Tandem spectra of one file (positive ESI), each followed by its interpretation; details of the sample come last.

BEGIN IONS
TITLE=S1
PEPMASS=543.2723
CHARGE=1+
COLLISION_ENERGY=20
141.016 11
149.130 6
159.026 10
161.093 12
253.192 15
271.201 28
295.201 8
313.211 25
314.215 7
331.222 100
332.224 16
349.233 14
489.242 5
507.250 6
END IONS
Ion C27H43O11+, likely [M+H]+ of C27H42O11; structure open. Elutes at 538 s.
Fragment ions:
141.016 C6H5O4+
253.192 C19H25+
271.201 C19H27O+
295.201 C21H27O+
313.211 C21H29O2+
331.222 C21H31O3+
349.233 C21H33O4+
489.242 C27H37O8+ (3 H2O lost)
Structure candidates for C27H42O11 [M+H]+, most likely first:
CC12CCC(OC3OC(C(=O)O)C(O)C(O)C3O)CC1CCC1C2C(=O)CC2(C)C1CCC2(O)C(O)CO: 16%
Cortolone-3-glucuronide, CC12CC(OC3OC(C(=O)O)C(O)C(O)C3O)CCC1CCC1C2C(=O)CC2(C)C1CCC2(O)C(O)CO: 7%
CC12CCC(O)CC1CCC1C2C(O)CC2(C)C1CCC2(O)C(=O)COC1OC(C(=O)O)C(O)C(O)C1O: 4%
none of these: 73%

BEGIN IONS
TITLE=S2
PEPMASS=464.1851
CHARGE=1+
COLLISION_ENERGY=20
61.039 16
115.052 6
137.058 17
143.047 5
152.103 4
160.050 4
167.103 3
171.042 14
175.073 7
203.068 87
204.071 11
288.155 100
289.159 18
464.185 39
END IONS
The ion is C23H30NO9+. Likely class: Organooxygen compounds. Elutes at 540 s.
Fragment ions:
137.058 C8H9O2+
143.047 C10H7O+
171.042 C11H7O2+
175.073 C11H11O2+
203.068 C12H11O3+
464.185 precursor

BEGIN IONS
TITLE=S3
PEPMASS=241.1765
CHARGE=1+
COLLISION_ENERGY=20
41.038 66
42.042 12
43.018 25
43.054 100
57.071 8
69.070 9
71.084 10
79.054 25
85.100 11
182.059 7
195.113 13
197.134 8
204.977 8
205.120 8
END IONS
The ion is C14H25O3+. Another ion of the same compound would help confirm this. Elutes at 544 s.
Fragment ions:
41.038 C3H5+
43.018 C2H3O+
43.054 C3H7+
57.071 C4H9+
69.070 C5H9+
71.084 C5H11+
79.054 C6H7+
85.100 C6H13+

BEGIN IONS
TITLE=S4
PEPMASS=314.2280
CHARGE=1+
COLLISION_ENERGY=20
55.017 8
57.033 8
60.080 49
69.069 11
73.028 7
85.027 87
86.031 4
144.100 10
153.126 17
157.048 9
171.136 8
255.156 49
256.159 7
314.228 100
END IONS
The ion is C17H32NO4+. Elutes at 546 s.
Fragment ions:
55.017 C3H3O+
57.033 C3H5O+
60.080 C3H10N+
69.069 C5H9+
73.028 C3H5O2+
85.027 C4H5O2+
144.100 C7H14NO2+
153.126 C10H17O+
157.048 C7H9O4+
171.136 C10H19O2+
255.156 C14H23O4+ (C3H9N lost)
314.228 precursor

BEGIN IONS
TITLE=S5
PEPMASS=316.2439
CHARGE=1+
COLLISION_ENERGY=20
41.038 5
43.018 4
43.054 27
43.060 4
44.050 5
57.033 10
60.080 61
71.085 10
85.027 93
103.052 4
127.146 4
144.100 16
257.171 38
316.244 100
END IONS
The ion is C17H34NO4+. Elutes at 557 s.
Fragment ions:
41.038 C3H5+
43.018 C2H3O+
43.054 C3H7+
44.050 C2H6N+
57.033 C3H5O+
60.080 C3H10N+
71.085 C5H11+
85.027 C4H5O2+
127.146 C9H19+
144.100 C7H14NO2+
257.171 C14H25O4+ (C3H9N lost)
316.244 precursor

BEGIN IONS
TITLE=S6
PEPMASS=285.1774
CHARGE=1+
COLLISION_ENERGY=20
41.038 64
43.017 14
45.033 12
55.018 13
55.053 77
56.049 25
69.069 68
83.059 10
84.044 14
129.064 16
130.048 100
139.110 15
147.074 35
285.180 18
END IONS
The ion is C14H25N2O4+. Elutes at 569 s.
Fragment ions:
41.038 C3H5+
43.017 C2H3O+
45.033 C2H5O+
55.018 C3H3O+
55.053 C4H7+
56.049 C3H6N+
69.069 C5H9+
83.059 C4H7N2+
84.044 C4H6NO+
129.064 C5H9N2O2+
130.048 C5H8NO3+
139.110 C9H15O+
285.180 precursor

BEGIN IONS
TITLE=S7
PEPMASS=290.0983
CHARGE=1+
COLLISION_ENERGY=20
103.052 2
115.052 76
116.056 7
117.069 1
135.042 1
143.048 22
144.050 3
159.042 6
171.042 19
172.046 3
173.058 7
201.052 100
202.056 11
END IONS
The ion is C15H16NO5+. Likely class: Carboxylic acids and derivatives. Elutes at 592 s.
Fragment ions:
115.052 C9H7+
143.048 C10H7O+
159.042 C10H7O2+
171.042 C11H7O2+
173.058 C11H9O2+
201.052 C12H9O3+ (C3H7NO2 lost)

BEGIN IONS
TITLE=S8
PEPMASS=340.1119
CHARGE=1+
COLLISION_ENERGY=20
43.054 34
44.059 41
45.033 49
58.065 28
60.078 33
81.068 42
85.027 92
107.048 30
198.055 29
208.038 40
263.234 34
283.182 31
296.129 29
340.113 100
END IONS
The ion is C17H19NNaO5+. Another ion of the same compound would help confirm this. Elutes at 619 s.
Fragment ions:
43.054 C3H7+
45.033 C2H5O+
58.065 C3H8N+
198.055 C12H8NO2+
208.038 C11H7NNaO2+
340.113 precursor

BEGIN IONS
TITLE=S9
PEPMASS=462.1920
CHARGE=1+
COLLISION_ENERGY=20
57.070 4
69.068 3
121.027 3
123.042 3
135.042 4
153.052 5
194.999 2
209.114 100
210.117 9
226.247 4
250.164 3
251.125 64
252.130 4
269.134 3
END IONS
Ion C20H32NO11+, likely [M+NH4]+ of C20H28O11; structure open. Elutes at 641 s.
Fragment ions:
153.052 C8H9O3+
209.114 C12H17O3+
251.125 C14H19O4+

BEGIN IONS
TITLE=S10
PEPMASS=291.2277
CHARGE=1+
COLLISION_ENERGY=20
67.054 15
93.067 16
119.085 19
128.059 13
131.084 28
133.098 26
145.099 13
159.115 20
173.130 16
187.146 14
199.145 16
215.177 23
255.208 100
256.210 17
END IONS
Ion C19H31O2+, likely [M+H]+ of C19H30O2; structure open. Likely class: Steroids and steroid derivatives. Elutes at 643 s.
Fragment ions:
67.054 C5H7+
119.085 C9H11+
131.084 C10H11+
145.099 C11H13+
159.115 C12H15+
173.130 C13H17+
187.146 C14H19+
215.177 C16H23+ (C3H8O2 lost)
255.208 C19H27+ (2 H2O lost)
Structure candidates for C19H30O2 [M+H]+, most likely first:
Androsterone, CC12CCC3C(CCC4CC(O)CCC43C)C1CCC2=O: 11%
CC12CCC(O)CC1CCC1C3CCC(=O)CC3CCC12: 6%
3-Hydroxyandrostan-16-one, CC12CCC3C(CCC4CC(O)CCC43C)C1CC(=O)C2: 6%
CC12CCC3C(CCC4(C)C(=O)CCC34)C1CCC(O)C2: 3%
none of these: 74%

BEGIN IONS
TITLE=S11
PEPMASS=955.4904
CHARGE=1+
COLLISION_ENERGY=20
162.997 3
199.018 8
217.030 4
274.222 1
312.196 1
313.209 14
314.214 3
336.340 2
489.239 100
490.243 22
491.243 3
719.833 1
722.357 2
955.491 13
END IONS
The ion is C50H76NaO16+. Elutes at 658 s.
Fragment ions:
313.209 C19H30NaO2+
955.491 precursor

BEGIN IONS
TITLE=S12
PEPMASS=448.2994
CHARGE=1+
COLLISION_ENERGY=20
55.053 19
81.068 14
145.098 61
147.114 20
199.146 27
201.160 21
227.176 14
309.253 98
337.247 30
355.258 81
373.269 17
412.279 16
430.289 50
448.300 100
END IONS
Ion C26H42NO5+, likely [M+H]+ of C26H41NO5; structure open. Likely class: Steroids and steroid derivatives. Elutes at 679 s.
Fragment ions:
55.053 C4H7+
199.146 C15H19+
227.176 C17H23+
309.253 C23H33+
337.247 C24H33O+
355.258 C24H35O2+ (C2H7NO3 lost)
373.269 C24H37O3+ (C2H5NO2 lost)
412.279 C26H38NO3+ (2 H2O lost)
430.289 C26H40NO4+ (H2O lost)
448.300 precursor
Structure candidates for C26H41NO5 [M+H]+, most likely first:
CC(CCC(=O)NCC(=O)O)C1CCC2C3CCC4CC(O)CCC4(C)C3CC(=O)C12C (in silico): 14%
none of these: 86%

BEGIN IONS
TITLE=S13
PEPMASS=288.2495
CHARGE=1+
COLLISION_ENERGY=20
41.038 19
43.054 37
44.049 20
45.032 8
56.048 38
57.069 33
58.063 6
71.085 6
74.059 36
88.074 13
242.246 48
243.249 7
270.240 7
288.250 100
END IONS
Ion C16H34NO3+, likely [M+H]+ of C16H33NO3; structure open. Likely class: Carboxylic acids and derivatives. Elutes at 682 s.
Fragment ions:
41.038 C3H5+
43.054 C3H7+
44.049 C2H6N+
45.032 C2H5O+
56.048 C3H6N+
57.069 C4H9+
58.063 C3H8N+
71.085 C5H11+
74.059 C3H8NO+
88.074 C4H10NO+
242.246 C15H32NO+ (CH2O2 lost)
270.240 C16H32NO2+ (H2O lost)
288.250 precursor
Structure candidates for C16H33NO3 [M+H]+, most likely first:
2-[dodecyl(2-hydroxyethyl)amino]acetic acid, CCCCCCCCCCCCN(CCO)CC(=O)O: 50%
none of these: 50%

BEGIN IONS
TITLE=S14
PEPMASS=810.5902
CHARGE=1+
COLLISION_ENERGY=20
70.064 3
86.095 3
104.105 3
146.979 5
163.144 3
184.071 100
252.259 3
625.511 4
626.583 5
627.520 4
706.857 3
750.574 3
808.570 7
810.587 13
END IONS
[M+H]+ of PC 38:4, C46H84NO8P. Elutes at 702 s.
Fragment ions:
184.071 C5H15NO4P+
626.583 C42H76NO2+

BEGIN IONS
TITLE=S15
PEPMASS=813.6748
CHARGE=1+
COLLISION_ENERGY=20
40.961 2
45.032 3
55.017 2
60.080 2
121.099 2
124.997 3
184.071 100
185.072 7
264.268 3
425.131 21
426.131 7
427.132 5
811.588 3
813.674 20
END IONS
SM 42:2;O2, C47H93N2O6P, [M+H]+; sphingomyelin by its class-specific fragments. Elutes at 736 s.
Fragment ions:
184.071 C5H15NO4P+
813.674 precursor

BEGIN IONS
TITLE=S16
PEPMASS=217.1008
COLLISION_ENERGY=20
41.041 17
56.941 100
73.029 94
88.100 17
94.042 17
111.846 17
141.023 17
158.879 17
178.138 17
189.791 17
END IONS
No confident match or formula. Elutes at 772 s.

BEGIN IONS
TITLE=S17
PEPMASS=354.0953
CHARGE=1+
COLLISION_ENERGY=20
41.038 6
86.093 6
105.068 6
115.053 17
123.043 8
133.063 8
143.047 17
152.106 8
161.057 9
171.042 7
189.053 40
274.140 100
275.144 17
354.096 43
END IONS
Ion C16H20NO6S+, likely [M+H]+ of C16H19NO6S; structure open. Elutes at 783 s.
Fragment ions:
41.038 C3H5+
105.068 C8H9+
115.053 C9H7+
123.043 C7H7O2+
133.063 C9H9O+
143.047 C10H7O+
152.106 C9H14NO+
161.057 C10H9O2+
171.042 C11H7O2+
189.053 C11H9O3+
274.140 C16H20NO3+ (SO3 lost)
354.096 precursor
Structure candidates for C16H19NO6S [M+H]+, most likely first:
O=C(C=CC=Cc1ccc(O)c(OS(=O)(=O)O)c1)N1CCCCC1 (in silico): 7%
O=C(C=CC=Cc1ccc(OS(=O)(=O)O)c(O)c1)N1CCCCC1 (in silico): 4%
none of these: 89%

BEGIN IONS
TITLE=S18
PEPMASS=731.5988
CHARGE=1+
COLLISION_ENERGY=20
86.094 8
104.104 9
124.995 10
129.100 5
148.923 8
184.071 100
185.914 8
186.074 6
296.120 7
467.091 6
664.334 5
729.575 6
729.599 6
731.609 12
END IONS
Fragments are those of a sphingomyelin. Mass fits SM 36:1;O2, C41H83N2O6P, as [M+H]+. Elutes at 792 s.
Fragment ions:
184.071 C5H15NO4P+
731.609 precursor

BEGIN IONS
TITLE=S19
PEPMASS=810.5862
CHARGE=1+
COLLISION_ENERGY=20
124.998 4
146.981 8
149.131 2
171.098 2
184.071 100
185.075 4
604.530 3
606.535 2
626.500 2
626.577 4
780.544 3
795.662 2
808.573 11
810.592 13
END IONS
Ion C46H85NO8P+, likely [M+H]+ of C46H84NO8P; structure open. Elutes at 850 s.
Fragment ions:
124.998 C2H6O4P+
184.071 C5H15NO4P+
810.592 precursor

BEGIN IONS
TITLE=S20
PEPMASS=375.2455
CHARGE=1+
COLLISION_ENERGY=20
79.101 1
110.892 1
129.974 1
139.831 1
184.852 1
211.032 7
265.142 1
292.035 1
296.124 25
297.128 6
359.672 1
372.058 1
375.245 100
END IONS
Unknown. Elutes at 858 s.

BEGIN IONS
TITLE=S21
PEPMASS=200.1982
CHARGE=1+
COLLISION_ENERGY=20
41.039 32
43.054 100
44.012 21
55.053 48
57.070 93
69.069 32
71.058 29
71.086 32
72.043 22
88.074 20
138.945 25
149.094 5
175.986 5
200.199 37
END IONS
Ion C12H26NO+, likely [M+H]+ of C12H25NO; structure open. Elutes at 859 s.
Fragment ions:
41.039 C3H5+
43.054 C3H7+
44.012 CH2NO+
55.053 C4H7+
57.070 C4H9+
69.069 C5H9+
71.086 C5H11+
72.043 C3H6NO+
88.074 C4H10NO+
200.199 precursor
Structure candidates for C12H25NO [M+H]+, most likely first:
Dodecanamide, CCCCCCCCCCCC(N)=O: 10%
none of these: 90%

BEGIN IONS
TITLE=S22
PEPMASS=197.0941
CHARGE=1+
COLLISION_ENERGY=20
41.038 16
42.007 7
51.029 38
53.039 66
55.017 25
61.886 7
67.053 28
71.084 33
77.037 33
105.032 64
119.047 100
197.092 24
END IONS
Ion formula probably C14H13O+. Elutes at 860 s.
Fragment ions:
41.038 C3H5+
53.039 C4H5+
55.017 C3H3O+
67.053 C5H7+
77.037 C6H5+
105.032 C7H5O+ (C7H8 lost)
119.047 C8H7O+ (C6H6 lost)

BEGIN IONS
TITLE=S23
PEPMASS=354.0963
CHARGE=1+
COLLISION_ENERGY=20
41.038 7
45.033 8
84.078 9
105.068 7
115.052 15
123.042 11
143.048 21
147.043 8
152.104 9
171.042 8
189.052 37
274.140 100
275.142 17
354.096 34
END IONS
Ion C16H20NO6S+, likely [M+H]+ of C16H19NO6S; structure open. Elutes at 860 s.
Fragment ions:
41.038 C3H5+
45.033 C2H5O+
105.068 C8H9+
115.052 C9H7+
123.042 C7H7O2+
143.048 C10H7O+
147.043 C9H7O2+
171.042 C11H7O2+
189.052 C11H9O3+
274.140 C16H20NO3+ (SO3 lost)
354.096 precursor
Structure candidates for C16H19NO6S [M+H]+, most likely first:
O=C(C=CC=Cc1ccc(O)c(OS(=O)(=O)O)c1)N1CCCCC1 (in silico): 7%
O=C(C=CC=Cc1ccc(OS(=O)(=O)O)c(O)c1)N1CCCCC1 (in silico): 4%
none of these: 89%

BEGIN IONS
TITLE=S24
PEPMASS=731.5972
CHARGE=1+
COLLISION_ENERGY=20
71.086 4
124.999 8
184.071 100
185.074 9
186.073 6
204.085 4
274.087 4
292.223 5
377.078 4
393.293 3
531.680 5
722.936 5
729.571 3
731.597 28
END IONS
SM 36:1;O2, C41H83N2O6P, [M+H]+; sphingomyelin by its class-specific fragments. Elutes at 868 s.
Fragment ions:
71.086 C5H11+
184.071 C5H15NO4P+
731.597 precursor

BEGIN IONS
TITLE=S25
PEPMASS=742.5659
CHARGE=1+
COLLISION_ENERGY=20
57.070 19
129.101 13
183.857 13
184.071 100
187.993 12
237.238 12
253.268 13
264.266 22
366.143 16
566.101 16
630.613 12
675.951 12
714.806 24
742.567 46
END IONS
[M+H]+ of PC O-34:3, C42H80NO7P (rule-based lipid annotation). Elutes at 893 s.
Fragment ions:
57.070 C4H9+
184.071 C5H15NO4P+
187.993 C2H7NO7P+
264.266 C18H34N+
742.567 precursor

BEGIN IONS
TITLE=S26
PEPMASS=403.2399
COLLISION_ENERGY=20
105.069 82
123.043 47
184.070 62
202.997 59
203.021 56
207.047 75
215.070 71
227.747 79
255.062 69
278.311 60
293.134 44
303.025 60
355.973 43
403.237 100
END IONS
Unknown. Elutes at 902 s.

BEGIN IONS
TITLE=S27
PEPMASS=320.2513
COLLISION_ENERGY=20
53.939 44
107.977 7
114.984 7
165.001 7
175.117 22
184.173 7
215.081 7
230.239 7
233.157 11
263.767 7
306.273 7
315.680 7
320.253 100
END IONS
No annotation. Elutes at 943 s.

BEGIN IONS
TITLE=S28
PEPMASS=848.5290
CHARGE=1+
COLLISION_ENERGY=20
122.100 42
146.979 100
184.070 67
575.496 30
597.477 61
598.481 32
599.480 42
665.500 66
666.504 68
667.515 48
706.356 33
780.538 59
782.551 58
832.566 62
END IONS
Not annotated. Elutes at 961 s.

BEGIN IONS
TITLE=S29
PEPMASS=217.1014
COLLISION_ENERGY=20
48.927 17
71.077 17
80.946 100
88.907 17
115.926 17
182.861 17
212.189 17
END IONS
Unassigned. Elutes at 971 s.

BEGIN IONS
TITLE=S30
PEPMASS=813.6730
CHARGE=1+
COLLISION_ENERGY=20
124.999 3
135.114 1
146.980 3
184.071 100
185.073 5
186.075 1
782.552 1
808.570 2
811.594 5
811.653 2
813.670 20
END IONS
[M+H]+ of SM 42:2;O2, C47H93N2O6P. Elutes at 987 s.
Fragment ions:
184.071 C5H15NO4P+
813.670 precursor

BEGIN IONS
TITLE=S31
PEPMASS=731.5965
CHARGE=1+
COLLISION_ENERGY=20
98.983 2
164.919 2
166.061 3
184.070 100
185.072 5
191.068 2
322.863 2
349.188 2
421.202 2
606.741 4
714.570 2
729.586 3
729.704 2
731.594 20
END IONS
The ion is C41H84N2O6P+. Elutes at 987 s.
Fragment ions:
184.070 C5H15NO4P+
731.594 precursor

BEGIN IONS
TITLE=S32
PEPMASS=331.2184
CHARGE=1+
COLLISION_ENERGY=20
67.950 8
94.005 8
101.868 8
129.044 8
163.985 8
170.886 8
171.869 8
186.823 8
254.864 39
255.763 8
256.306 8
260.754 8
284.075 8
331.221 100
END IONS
Not annotated. Elutes at 990 s.

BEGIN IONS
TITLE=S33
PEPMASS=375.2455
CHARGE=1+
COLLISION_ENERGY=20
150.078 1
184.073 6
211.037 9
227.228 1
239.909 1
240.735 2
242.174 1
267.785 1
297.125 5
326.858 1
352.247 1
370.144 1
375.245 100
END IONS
Not annotated. Elutes at 1001 s.

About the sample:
Sample origin: Homo sapiens
MS platform: Bruker TIMS tof MS
Extract: FASP filtrate
Material: urine
Sample: factor: Metabolite peak Area; chromatography: Reversed phase; Bruker Intensity Solo 1.8 C18-2 (2.1 × 100 mm 1.8 μm 90 Å); sample source: Urine
Data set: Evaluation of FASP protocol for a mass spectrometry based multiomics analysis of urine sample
